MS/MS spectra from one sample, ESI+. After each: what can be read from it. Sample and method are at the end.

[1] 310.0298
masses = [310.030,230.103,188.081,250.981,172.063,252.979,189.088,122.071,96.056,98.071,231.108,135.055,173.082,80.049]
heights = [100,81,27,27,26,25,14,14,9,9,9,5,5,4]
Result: Likely formula C11H12BrN5O ([M+H]+, ion C11H13BrN5O+). RT 124 s.
Candidates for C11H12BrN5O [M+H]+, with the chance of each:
- Monobromoisophakellin, NC1=NC23CCCN2C(=O)c2[nH]cc(Br)c2C3N1, p=0.21
- NC1=NC2n3c(Br)ccc3C(=O)N3CCCC23N1, p=0.05
- monobromophakellin, NC1=NC23CCCN2C(=O)c2cc(Br)cn2C3N1, p=0.04
- not listed, p=0.70
Fragment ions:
- m/z 80.049 C5H6N+
- m/z 96.056 C4H6N3+
- m/z 98.071 C4H8N3+
- m/z 122.071 C6H8N3+ (C5H5BrN2O lost)
- m/z 135.055 C7H7N2O+ (C4H6BrN3 lost)
- m/z 172.063 C10H8N2O+•
- m/z 173.082 C9H9N4+ (C2H4BrNO lost)
- m/z 188.081 C10H10N3O+ (CH3BrN2 lost)
- m/z 230.103 C11H12N5O+ (HBr lost)
- m/z 250.981 C10H8BrN2O+ (CH5N3 lost)
- m/z 310.030 C11H13BrN5O+ (precursor)

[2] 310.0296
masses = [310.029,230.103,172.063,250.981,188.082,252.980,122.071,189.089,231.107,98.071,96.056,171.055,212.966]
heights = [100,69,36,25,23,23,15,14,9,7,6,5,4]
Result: Likely formula C11H12BrN5O ([M+H]+, ion C11H13BrN5O+). RT 126 s.
Candidates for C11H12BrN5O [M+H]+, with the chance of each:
- Monobromoisophakellin, NC1=NC23CCCN2C(=O)c2[nH]cc(Br)c2C3N1, p=0.21
- NC1=NC2n3c(Br)ccc3C(=O)N3CCCC23N1, p=0.05
- monobromophakellin, NC1=NC23CCCN2C(=O)c2cc(Br)cn2C3N1, p=0.04
- not listed, p=0.70
Fragment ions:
- m/z 96.056 C4H6N3+
- m/z 98.071 C4H8N3+
- m/z 122.071 C6H8N3+ (C5H5BrN2O lost)
- m/z 171.055 C10H7N2O+ (CH6BrN3 lost)
- m/z 172.063 C8H6N5+ (C3H7BrO lost)
- m/z 188.082 C10H10N3O+ (CH3BrN2 lost)
- m/z 189.089 C10H11N3O+•
- m/z 212.966 C7H6BrN2O+ (C4H7N3 lost)
- m/z 230.103 C11H12N5O+ (HBr lost)
- m/z 250.981 C10H8BrN2O+ (CH5N3 lost)
- m/z 310.029 C11H13BrN5O+ (precursor)

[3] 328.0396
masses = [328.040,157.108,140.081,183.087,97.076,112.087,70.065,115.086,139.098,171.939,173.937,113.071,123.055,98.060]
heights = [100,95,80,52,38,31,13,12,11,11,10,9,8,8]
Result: Level 3: related to the [M+H]+ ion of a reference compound, Nc1nc(C2CCNC(=O)c3[nH]c(Br)cc32)c(O)[nH]1, with +H2 (+2.0157 Da). 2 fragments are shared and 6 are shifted. So [M+H]+ of C11H14BrN5O2. The link is tentative. RT 201 s.
Fragment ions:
- m/z 70.065 C4H8N+
- m/z 98.060 C5H8NO+
- m/z 112.087 C5H10N3+
- m/z 140.081 C6H10N3O+ (C5H5BrN2O lost)
- m/z 157.108 C6H13N4O+ (C5H2BrNO lost)
- m/z 171.939 C5H3BrNO+ (C6H12N4O lost)
- m/z 183.087 C7H11N4O2+ (C4H4BrN lost)
- m/z 328.040 C11H15BrN5O2+ (precursor)

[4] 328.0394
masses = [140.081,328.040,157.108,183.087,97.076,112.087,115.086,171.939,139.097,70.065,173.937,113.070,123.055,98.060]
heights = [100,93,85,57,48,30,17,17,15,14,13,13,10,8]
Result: Level 3: related to the [M+H]+ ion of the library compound, Nc1nc(C2CCNC(=O)c3[nH]c(Br)cc32)c(O)[nH]1, with +H2 (+2.0157 Da). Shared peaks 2, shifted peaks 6. Formula C11H14BrN5O2, [M+H]+. The scaffold is a hypothesis. RT 203 s.
Fragment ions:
- m/z 70.065 C4H8N+
- m/z 98.060 C5H8NO+
- m/z 112.087 C5H10N3+
- m/z 140.081 C6H10N3O+ (C5H5BrN2O lost)
- m/z 157.108 C6H13N4O+ (C5H2BrNO lost)
- m/z 171.939 C5H3BrNO+ (C6H12N4O lost)
- m/z 183.087 C7H11N4O2+ (C4H4BrN lost)
- m/z 328.040 C11H15BrN5O2+ (precursor)

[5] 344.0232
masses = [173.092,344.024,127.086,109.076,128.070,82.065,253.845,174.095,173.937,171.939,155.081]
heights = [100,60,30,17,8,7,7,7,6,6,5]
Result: Likely formula C12H14BrN3O4 ([M+H]+, ion C12H15BrN3O4+). RT 293 s.
Candidates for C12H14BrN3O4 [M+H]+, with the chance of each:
- manzacidin A, CC1(COC(=O)c2cc(Br)c[nH]2)CC(C(=O)O)N=CN1, p=0.62
- CC1(COC(=O)c2ccc(Br)[nH]2)CC(C(=O)O)N=CN1, p=0.04
- not listed, p=0.34
Fragment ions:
- m/z 82.065 C5H8N+
- m/z 109.076 C6H9N2+
- m/z 127.086 C6H11N2O+
- m/z 128.070 C6H10NO2+
- m/z 155.081 C7H11N2O2+ (C5H4BrNO2 lost)
- m/z 171.939 C5H3BrNO+ (C7H12N2O3 lost)
- m/z 173.092 C7H13N2O3+ (C5H2BrNO lost)
- m/z 344.024 C12H15BrN3O4+ (precursor)

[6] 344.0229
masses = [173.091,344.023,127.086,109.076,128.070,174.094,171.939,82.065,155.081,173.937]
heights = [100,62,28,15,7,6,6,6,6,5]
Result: Likely formula C12H14BrN3O4 ([M+H]+, ion C12H15BrN3O4+). RT 295 s.
Candidates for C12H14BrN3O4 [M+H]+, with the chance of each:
- manzacidin A, CC1(COC(=O)c2cc(Br)c[nH]2)CC(C(=O)O)N=CN1, p=0.62
- CC1(COC(=O)c2ccc(Br)[nH]2)CC(C(=O)O)N=CN1, p=0.04
- not listed, p=0.34
Fragment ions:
- m/z 82.065 C5H8N+
- m/z 109.076 C6H9N2+
- m/z 127.086 C6H11N2O+
- m/z 128.070 C6H10NO2+
- m/z 155.081 C7H11N2O2+ (C5H4BrNO2 lost)
- m/z 171.939 C5H3BrNO+ (C7H12N2O3 lost)
- m/z 173.091 C7H13N2O3+ (C5H2BrNO lost)
- m/z 344.023 C12H15BrN3O4+ (precursor)

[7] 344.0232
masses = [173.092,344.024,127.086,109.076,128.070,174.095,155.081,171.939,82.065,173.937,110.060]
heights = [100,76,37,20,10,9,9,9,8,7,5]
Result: Likely formula C12H14BrN3O4 ([M+H]+, ion C12H15BrN3O4+). RT 298 s.
Candidates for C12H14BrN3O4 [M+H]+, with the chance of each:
- manzacidin A, CC1(COC(=O)c2cc(Br)c[nH]2)CC(C(=O)O)N=CN1, p=0.62
- CC1(COC(=O)c2ccc(Br)[nH]2)CC(C(=O)O)N=CN1, p=0.04
- not listed, p=0.34
Fragment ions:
- m/z 82.065 C5H8N+
- m/z 109.076 C6H9N2+
- m/z 110.060 C6H8NO+
- m/z 127.086 C6H11N2O+
- m/z 128.070 C6H10NO2+
- m/z 155.081 C7H11N2O2+ (C5H4BrNO2 lost)
- m/z 171.939 C5H3BrNO+ (C7H12N2O3 lost)
- m/z 173.092 C7H13N2O3+ (C5H2BrNO lost)
- m/z 344.024 C12H15BrN3O4+ (precursor)

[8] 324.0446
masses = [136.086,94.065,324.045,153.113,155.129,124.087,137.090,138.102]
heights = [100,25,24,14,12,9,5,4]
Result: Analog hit: N-[3-(2-amino-1H-imidazol-5-yl)prop-2-enyl]-4-bromo-1H-pyrrole-2-carboxamide | Nc1nc(C=CCNC(=O)c2cc(Br)c[nH]2)c[nH]1 | [M+H]+ | delta +14.0157 | +CH2. 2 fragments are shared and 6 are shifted. That gives C12H14BrN5O ([M+H]+). Suggests one more CH2 (methylated form or homolog). Treat the relationship as a lead only. RT 298 s.
Fragment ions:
- m/z 94.065 C6H8N+
- m/z 124.087 C6H10N3+ (C6H5BrN2O lost)
- m/z 136.086 C7H10N3+ (C5H5BrN2O lost)
- m/z 153.113 C7H13N4+ (C5H2BrNO lost)
- m/z 324.045 C12H15BrN5O+ (precursor)

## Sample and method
Species: Agelas (sponge)
This injection: method: C18 reversed phase, positive ESI, Bruker ImpactII Qq-TOF; extract: dichloromethane-methanol (1:1); material: frozen sponge tissue; setting: Solomon Islands
Title: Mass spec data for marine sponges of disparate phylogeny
